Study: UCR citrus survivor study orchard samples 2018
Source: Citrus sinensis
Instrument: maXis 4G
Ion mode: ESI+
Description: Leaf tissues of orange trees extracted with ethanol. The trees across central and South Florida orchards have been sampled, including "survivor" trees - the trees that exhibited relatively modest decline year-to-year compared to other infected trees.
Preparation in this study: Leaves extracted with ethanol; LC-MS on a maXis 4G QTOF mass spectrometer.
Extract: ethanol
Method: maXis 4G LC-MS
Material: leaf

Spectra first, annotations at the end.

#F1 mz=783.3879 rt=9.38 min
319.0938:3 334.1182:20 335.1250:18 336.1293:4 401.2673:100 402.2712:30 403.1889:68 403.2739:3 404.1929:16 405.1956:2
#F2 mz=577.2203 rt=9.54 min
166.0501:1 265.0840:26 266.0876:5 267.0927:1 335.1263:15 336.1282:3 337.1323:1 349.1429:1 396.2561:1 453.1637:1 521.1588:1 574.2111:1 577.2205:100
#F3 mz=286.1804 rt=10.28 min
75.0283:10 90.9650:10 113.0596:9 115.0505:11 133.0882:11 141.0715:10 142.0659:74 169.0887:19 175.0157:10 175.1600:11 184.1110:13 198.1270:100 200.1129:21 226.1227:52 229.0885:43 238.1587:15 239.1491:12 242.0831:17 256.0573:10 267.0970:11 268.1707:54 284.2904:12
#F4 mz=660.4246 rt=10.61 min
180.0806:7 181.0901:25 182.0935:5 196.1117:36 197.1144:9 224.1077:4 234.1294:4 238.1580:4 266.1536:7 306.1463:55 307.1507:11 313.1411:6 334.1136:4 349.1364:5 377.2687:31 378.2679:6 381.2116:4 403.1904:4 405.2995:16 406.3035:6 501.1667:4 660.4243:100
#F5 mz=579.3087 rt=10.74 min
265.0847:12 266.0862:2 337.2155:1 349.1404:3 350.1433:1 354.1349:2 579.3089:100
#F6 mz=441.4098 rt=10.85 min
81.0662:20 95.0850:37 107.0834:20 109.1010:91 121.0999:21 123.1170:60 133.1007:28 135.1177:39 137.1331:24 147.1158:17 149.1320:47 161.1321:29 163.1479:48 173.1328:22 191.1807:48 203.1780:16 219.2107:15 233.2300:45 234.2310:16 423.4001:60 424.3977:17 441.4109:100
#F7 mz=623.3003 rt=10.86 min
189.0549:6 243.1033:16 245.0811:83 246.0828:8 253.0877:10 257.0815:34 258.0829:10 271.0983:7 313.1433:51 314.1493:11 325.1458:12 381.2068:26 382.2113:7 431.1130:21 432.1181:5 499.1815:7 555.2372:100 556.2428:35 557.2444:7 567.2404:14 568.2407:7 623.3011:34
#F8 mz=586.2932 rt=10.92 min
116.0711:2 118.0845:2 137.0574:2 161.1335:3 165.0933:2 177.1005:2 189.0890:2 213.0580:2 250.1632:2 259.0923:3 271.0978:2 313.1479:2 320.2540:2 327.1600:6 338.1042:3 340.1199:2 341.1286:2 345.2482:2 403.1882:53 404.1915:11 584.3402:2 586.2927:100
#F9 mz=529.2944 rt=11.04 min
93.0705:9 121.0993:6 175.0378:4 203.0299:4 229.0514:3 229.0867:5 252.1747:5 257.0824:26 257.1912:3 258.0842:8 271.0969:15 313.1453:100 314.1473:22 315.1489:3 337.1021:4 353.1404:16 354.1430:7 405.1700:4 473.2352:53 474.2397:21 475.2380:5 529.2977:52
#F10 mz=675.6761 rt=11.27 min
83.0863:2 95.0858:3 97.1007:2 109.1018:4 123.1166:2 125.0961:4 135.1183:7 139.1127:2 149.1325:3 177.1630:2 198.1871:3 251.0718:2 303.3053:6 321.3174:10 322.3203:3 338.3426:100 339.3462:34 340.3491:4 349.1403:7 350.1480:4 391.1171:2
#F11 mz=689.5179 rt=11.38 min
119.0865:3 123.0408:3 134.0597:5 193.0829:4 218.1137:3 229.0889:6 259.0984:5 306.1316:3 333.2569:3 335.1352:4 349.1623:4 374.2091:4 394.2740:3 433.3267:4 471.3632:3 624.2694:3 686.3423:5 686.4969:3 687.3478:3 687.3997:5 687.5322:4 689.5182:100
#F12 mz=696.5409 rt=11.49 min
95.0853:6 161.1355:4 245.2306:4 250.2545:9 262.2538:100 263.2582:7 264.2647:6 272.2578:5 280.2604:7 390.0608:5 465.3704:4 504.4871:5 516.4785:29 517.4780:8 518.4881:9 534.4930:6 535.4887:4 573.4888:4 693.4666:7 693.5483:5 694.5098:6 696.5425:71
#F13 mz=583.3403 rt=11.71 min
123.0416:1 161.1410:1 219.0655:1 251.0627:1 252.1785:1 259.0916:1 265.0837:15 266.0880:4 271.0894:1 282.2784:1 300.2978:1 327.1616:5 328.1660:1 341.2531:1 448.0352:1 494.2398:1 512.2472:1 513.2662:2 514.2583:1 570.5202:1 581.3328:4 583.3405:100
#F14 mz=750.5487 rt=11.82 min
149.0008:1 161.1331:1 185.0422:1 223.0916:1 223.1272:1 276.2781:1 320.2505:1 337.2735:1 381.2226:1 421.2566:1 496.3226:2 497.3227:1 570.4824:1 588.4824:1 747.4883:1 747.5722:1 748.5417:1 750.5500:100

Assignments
F1 (783.3879): The ion is C48H56NaO8+. This ion alone may not settle the call.
Assigned peaks: 335.1250 = C19H20NaO4+
F2 (577.2203): C34H34NaO7+; most likely C34H34O7 as [M+Na]+. No structure assigned.
Assigned peaks: 577.2205 = precursor; 265.0840 = C15H14NaO3+
Structure candidates for C34H34O7 [M+Na]+, most likely first: C=CC(C)(C)c1c2c3c(c4ccc(=O)oc14)OC(C)(C=Cc1c(OC)ccc4ccc(=O)oc14)CC3CC(C)(C)O2: 12%; C=CC(C)(C)c1c2c3c(c4ccc(=O)oc14)OC(C)(C=Cc1cc4ccc(=O)oc4cc1OC)CC3CC(C)(C)O2 (in silico): 7%; other: 81%
F3 (286.1804): The ion is C18H24NO2+.
Assigned peaks: 268.1707 = C18H22NO+ loss of H2O; 238.1587 = C17H20N+ loss of CH4O2; 226.1227 = C15H16NO+ loss of C3H8O; 198.1270 = C14H16N+ loss of C4H8O2; 184.1110 = C13H14N+; 169.0887 = C12H11N+•; 142.0659 = C10H8N+; 113.0596 = C6H9O2+
F4 (660.4246): Unknown.
F5 (579.3087): No confident match or formula.
F6 (441.4098): The ion is C31H53O+.
Assigned peaks: 441.4109 = precursor; 423.4001 = C31H51+ loss of H2O; 219.2107 = C16H27+; 173.1328 = C13H17+; 163.1479 = C12H19+; 161.1321 = C12H17+; 149.1320 = C11H17+; 147.1158 = C11H15+; 137.1331 = C10H17+; 135.1177 = C10H15+; 133.1007 = C10H13+; 123.1170 = C9H15+; 109.1010 = C8H13+; 95.0850 = C7H11+
Structure candidates for C31H52O [M+H]+, most likely first: Eburicol, C=C(CCC(C)C1CCC2(C)C3=C(CCC12C)C1(C)CCC(O)C(C)(C)C1CC3)C(C)C: 18%; CCC1(C)CCC2(C)CCC3(C)C4=C(CCC3(C)C2C1)C1(C)CCC(O)C(C)(C)C1CC4: 6%; CCC(CCC=C(C)C)C1CCC2(C)C1=CCC1C3(C)CCC(O)C(C)(C)C3CCC12C: 6%; Cylindrin, COC1CCC2(C)C3=CCC4(C)C5CCC(C(C)C)C5(C)CCC4(C)C3CCC2C1(C)C: 4%; CCC12CCC(C)C(C)C1C1=CCC3C4(C)CCC(O)C(C)(C)C4CCC3(C)C1(C)CC2: 4%; other: 62%
F7 (623.3003): C39H43O7+; most likely C39H42O7 as [M+H]+. No structure assigned.
Assigned peaks: 623.3011 = precursor; 555.2372 = C34H35O7+ loss of C5H8; 431.1130 = C25H19O7+; 381.2068 = C24H29O4+; 313.1433 = C19H21O4+; 257.0815 = C15H13O4+; 245.0811 = C14H13O4+; 189.0549 = C11H9O3+
F8 (586.2932): Not annotated.
F9 (529.2944): No confident match or formula.
F10 (675.6761): The ion is C44H87N2O2+. Class: Fatty Acyls.
Assigned peaks: 338.3426 = C22H44NO+; 303.3053 = C22H39+; 109.1018 = C8H13+
F11 (689.5179): No confident match or formula.
F12 (696.5409): The ion is C40H74NO8+. Class: Sphingolipids.
Assigned peaks: 696.5425 = precursor; 535.4887 = C38H63O+; 517.4780 = C38H61+; 516.4785 = C34H62NO2+; 272.2578 = C16H34NO2+; 262.2538 = C18H32N+; 95.0853 = C7H11+
F13 (583.3403): Not annotated.
F14 (750.5487): [M+Na]+ of HexCer 35:2;O3, C41H77NO9. This ion alone may not settle the call.
Assigned peaks: 750.5500 = precursor; 588.4824 = C33H66NO7+; 496.3226 = C25H47NNaO7+; 421.2566 = C22H38NaO6+; 337.2735 = C21H37O3+; 320.2505 = C24H32+•; 185.0422 = C6H10NaO5+; 161.1331 = C12H17+
